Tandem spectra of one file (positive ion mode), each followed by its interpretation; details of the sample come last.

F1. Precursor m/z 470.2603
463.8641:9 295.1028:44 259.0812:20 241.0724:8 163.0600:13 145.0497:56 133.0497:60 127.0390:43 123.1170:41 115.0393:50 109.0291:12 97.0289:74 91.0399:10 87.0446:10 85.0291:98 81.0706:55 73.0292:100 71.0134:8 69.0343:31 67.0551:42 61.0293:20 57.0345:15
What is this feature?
Level 3: related to the [M+NH4]+ ion of 2-octoxy-6-[[(2S,3R,4S,5R)-3,4,5-trihydroxyoxan-2-yl]oxymethyl]oxane-3,4,5-triol, CCCCCCCCOC1OC(COC2OCC(O)C(O)C2O)C(O)C(O)C1O, with +CO (+27.9949 Da). So [M+NH4]+ of C20H36O11. The formula is firmer than the structure. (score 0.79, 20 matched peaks). RT = 1.6 min.
Peak formulas, by exact mass: m/z 57.0345 C3H5O+; m/z 61.0293 C2H5O2+; m/z 69.0343 C4H5O+; m/z 71.0134 C3H3O2+; m/z 73.0292 C3H5O2+; m/z 85.0291 C4H5O2+; m/z 87.0446 C4H7O2+; m/z 91.0399 C3H7O3+; m/z 97.0289 C5H5O2+; m/z 109.0291 C6H5O2+; m/z 115.0393 C5H7O3+; m/z 127.0390 C6H7O3+; m/z 133.0497 C5H9O4+; m/z 145.0497 C6H9O4+; m/z 163.0600 C6H11O5+; m/z 241.0724 C11H13O6+; m/z 295.1028 C11H19O9+

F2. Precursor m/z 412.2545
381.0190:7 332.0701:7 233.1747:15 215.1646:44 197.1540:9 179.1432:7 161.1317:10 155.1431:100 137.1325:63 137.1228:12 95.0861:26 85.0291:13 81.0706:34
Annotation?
Ion C18H38NO9+, likely [M+NH4]+ of C18H34O9; structure open. Confidence 0.99. RT = 1.7 min.
Peak formulas, by exact mass: m/z 81.0706 C6H9+; m/z 85.0291 C4H5O2+; m/z 95.0861 C7H11+; m/z 137.1325 C10H17+; m/z 155.1431 C10H19O+; m/z 179.1432 C12H19O+; m/z 197.1540 C12H21O2+; m/z 215.1646 C12H23O3+; m/z 233.1747 C12H25O4+
Candidates for C18H34O9 [M+NH4]+, with the chance of each: CC(CCCCCCCC(O)CC(=O)O)OC1OC(CO)C(O)C(O)C1O (in silico): 13%; CC(O)CCCCCCCC(CC(=O)O)OC1OC(CO)C(O)C(O)C1O (in silico): 5%; something else: 82%

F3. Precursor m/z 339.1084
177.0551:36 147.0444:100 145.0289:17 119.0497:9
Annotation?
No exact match. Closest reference: 3-[4-[(2S,3R,4S,5S,6R)-3,4,5-trihydroxy-6-(hydroxymethyl)oxan-2-yl]oxyphenyl]prop-2-enoic acid, O=C(O)C=Cc1ccc(OC2OC(CO)C(O)C(O)C2O)cc1 ([M+H]+ 327.1074), shifted by +12.0000 (+C). Likely C16H18O8, observed as [M+H]+. The link is tentative. RT = 1.1 min.
Peak formulas, by exact mass: m/z 119.0497 C8H7O+; m/z 147.0444 C9H7O2+; m/z 177.0551 C10H9O3+

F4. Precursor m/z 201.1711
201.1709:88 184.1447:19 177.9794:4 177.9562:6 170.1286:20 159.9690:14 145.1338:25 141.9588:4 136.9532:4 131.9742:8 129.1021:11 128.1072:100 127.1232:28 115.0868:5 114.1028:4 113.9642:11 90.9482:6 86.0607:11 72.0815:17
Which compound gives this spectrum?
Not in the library, but it fragments like C3:0 Agmatine (CCC(=O)NCCCCN=C(N)N) offset by +14.0157 = +CH2. Likely C9H20N4O, observed as [M+H]+. Treat the relationship as a lead only. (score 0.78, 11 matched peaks). RT = 0.5 min.
Peak formulas, by exact mass: m/z 72.0815 C4H10N+; m/z 86.0607 C4H8NO+; m/z 114.1028 C5H12N3+ (loss of C4H9NO); m/z 115.0868 C5H11N2O+ (loss of C4H10N2); m/z 127.1232 C7H15N2+ (loss of C2H6N2O); m/z 128.1072 C7H14NO+ (loss of C2H7N3); m/z 129.1021 C6H13N2O+ (loss of C3H8N2); m/z 145.1338 C7H17N2O+ (loss of C2H4N2); m/z 170.1286 C8H16N3O+ (loss of CH5N); m/z 184.1447 C9H18N3O+ (loss of NH3); m/z 201.1709 C9H21N4O+ precursor

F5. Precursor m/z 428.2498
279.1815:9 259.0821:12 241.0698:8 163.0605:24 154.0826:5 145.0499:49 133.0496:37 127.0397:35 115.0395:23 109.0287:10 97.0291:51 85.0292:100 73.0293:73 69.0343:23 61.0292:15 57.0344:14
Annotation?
Ion C18H38NO10+, likely [M+NH4]+ of C18H34O10; structure open. Confidence 1.00. RT = 1.8 min.
Peak formulas, by exact mass: m/z 57.0344 C3H5O+; m/z 61.0292 C2H5O2+; m/z 69.0343 C4H5O+; m/z 73.0293 C3H5O2+; m/z 85.0292 C4H5O2+; m/z 97.0291 C5H5O2+; m/z 109.0287 C6H5O2+; m/z 115.0395 C5H7O3+; m/z 127.0397 C6H7O3+; m/z 133.0496 C5H9O4+; m/z 145.0499 C6H9O4+; m/z 163.0605 C6H11O5+; m/z 279.1815 C13H27O6+
Candidates for C18H34O10 [M+NH4]+, with the chance of each: CCCCCCCOC1OC(COC2OCC(O)C(O)C2O)C(O)C(O)C1O (in silico): 20%; something else: 80%

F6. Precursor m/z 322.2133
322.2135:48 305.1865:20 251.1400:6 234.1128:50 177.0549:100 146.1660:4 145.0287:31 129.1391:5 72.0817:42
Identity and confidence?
Ion C17H28N3O3+, likely [M+H]+ of C17H27N3O3; structure open. Confidence 0.99. RT = 0.5 min.
Peak formulas, by exact mass: m/z 72.0817 C4H10N+; m/z 129.1391 C7H17N2+; m/z 145.0287 C9H5O2+; m/z 146.1660 C7H20N3+; m/z 177.0549 C10H9O3+; m/z 234.1128 C13H16NO3+ (loss of C4H12N2); m/z 251.1400 C13H19N2O3+ (loss of C4H9N); m/z 305.1865 C17H25N2O3+ (loss of NH3); m/z 322.2135 C17H28N3O3+ precursor
Candidates for C17H27N3O3 [M+H]+, with the chance of each: COc1cc(C=CC(=O)NCCCNCCCCN)ccc1O (in silico): 18%; COc1cc(C=CC(=O)NCCCCNCCCN)ccc1O: 16%; something else: 66%

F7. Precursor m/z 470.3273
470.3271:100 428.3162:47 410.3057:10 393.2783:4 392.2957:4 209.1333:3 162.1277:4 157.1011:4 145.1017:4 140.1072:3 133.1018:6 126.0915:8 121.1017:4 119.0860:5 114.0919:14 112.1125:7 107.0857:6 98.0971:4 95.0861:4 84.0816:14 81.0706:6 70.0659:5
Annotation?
Ion formula C29H44NO4+; adduct and structure open. Confidence 0.99. RT = 2.0 min.
Peak formulas, by exact mass: m/z 70.0659 C4H8N+; m/z 81.0706 C6H9+; m/z 84.0816 C5H10N+; m/z 95.0861 C7H11+; m/z 98.0971 C6H12N+; m/z 107.0857 C8H11+; m/z 112.1125 C7H14N+; m/z 114.0919 C6H12NO+; m/z 119.0860 C9H11+; m/z 121.1017 C9H13+; m/z 126.0915 C7H12NO+; m/z 133.1018 C10H13+; m/z 140.1072 C8H14NO+; m/z 145.1017 C11H13+; m/z 157.1011 C12H13+; m/z 162.1277 C11H16N+; m/z 209.1333 C16H17+; m/z 392.2957 C27H38NO+ (loss of C2H6O3); m/z 393.2783 C27H37O2+ (loss of C2H7NO2); m/z 410.3057 C27H40NO2+ (loss of C2H4O2); m/z 428.3162 C27H42NO3+ (loss of C2H2O); m/z 470.3271 C29H44NO4+ precursor

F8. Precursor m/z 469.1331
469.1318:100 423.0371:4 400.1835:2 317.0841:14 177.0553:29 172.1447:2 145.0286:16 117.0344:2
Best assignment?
Ion C19H26NaO12+, likely [M+Na]+ of C19H26O12; structure open. Confidence 0.98. RT = 1.2 min.
Peak formulas, by exact mass: m/z 117.0344 C8H5O+; m/z 145.0286 C9H5O2+; m/z 177.0553 C10H9O3+; m/z 317.0841 C11H18NaO9+; m/z 469.1318 C19H26NaO12+ precursor
Candidates for C19H26O12 [M+Na]+, with the chance of each: COC(=O)c1ccc(OC2OC(CO)C(O)C(O)C2OC2OCC(O)(CO)C2O)cc1: 6%; Gaultherin, COC(=O)c1ccccc1OC1OC(COC2OCC(O)C(O)C2O)C(O)C(O)C1O: 5%; something else: 89%

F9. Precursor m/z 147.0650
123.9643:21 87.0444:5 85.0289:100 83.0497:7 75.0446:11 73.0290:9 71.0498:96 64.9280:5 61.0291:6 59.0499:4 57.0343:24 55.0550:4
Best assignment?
Ion formula C6H11O4+; adduct and structure open. Confidence 0.99. RT = 2.2 min.
Peak formulas, by exact mass: m/z 55.0550 C4H7+ (loss of C2H4O4); m/z 57.0343 C3H5O+ (loss of C3H6O3); m/z 59.0499 C3H7O+ (loss of C3H4O3); m/z 61.0291 C2H5O2+ (loss of C4H6O2); m/z 71.0498 C4H7O+ (loss of C2H4O3); m/z 73.0290 C3H5O2+ (loss of C3H6O2); m/z 75.0446 C3H7O2+ (loss of C3H4O2); m/z 83.0497 C5H7O+ (loss of CH2O2 + H2O); m/z 85.0289 C4H5O2+ (loss of C2H6O2); m/z 87.0444 C4H7O2+ (loss of C2H4O2)

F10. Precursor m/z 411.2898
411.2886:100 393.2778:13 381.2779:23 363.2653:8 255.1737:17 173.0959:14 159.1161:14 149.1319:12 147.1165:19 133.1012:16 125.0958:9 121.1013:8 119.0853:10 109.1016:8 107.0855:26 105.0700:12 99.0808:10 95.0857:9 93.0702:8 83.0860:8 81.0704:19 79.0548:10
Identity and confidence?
Ion formula C27H39O3+; adduct and structure open. Confidence 0.97. RT = 1.9 min.
Peak formulas, by exact mass: m/z 79.0548 C6H7+; m/z 81.0704 C6H9+; m/z 83.0860 C6H11+; m/z 93.0702 C7H9+; m/z 95.0857 C7H11+; m/z 99.0808 C6H11O+; m/z 105.0700 C8H9+; m/z 107.0855 C8H11+; m/z 109.1016 C8H13+; m/z 119.0853 C9H11+; m/z 121.1013 C9H13+; m/z 125.0958 C8H13O+; m/z 133.1012 C10H13+; m/z 147.1165 C11H15+; m/z 149.1319 C11H17+; m/z 173.0959 C12H13O+; m/z 255.1737 C18H23O+; m/z 381.2779 C26H37O2+ (loss of CH2O); m/z 393.2778 C27H37O2+ (loss of H2O); m/z 411.2886 C27H39O3+ precursor

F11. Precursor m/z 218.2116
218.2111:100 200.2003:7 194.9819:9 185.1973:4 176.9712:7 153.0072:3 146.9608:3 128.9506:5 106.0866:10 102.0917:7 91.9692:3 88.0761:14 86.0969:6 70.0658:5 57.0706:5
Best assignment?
Ion formula C12H28NO2+; adduct and structure open. Confidence 1.00. RT = 2.0 min.
Peak formulas, by exact mass: m/z 57.0706 C4H9+; m/z 200.2003 C12H26NO+ (loss of H2O); m/z 218.2111 C12H28NO2+ precursor

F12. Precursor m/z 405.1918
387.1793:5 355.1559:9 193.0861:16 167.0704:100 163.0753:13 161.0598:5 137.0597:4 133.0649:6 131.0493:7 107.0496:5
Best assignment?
Ion formula C22H29O7+; adduct and structure open. Confidence 1.00. RT = 1.4 min.
Peak formulas, by exact mass: m/z 107.0496 C7H7O+; m/z 131.0493 C9H7O+; m/z 133.0649 C9H9O+; m/z 137.0597 C8H9O2+; m/z 161.0598 C10H9O2+; m/z 163.0753 C10H11O2+; m/z 167.0704 C9H11O3+; m/z 193.0861 C11H13O3+; m/z 355.1559 C21H23O5+ (loss of CH6O2); m/z 387.1793 C22H27O6+ (loss of H2O)

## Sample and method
Source: Solanum tuberosum
MS platform: Orbitrap
Extract: methanol with 1% acetic acid
Material: tuber skin (periderm)
Accession: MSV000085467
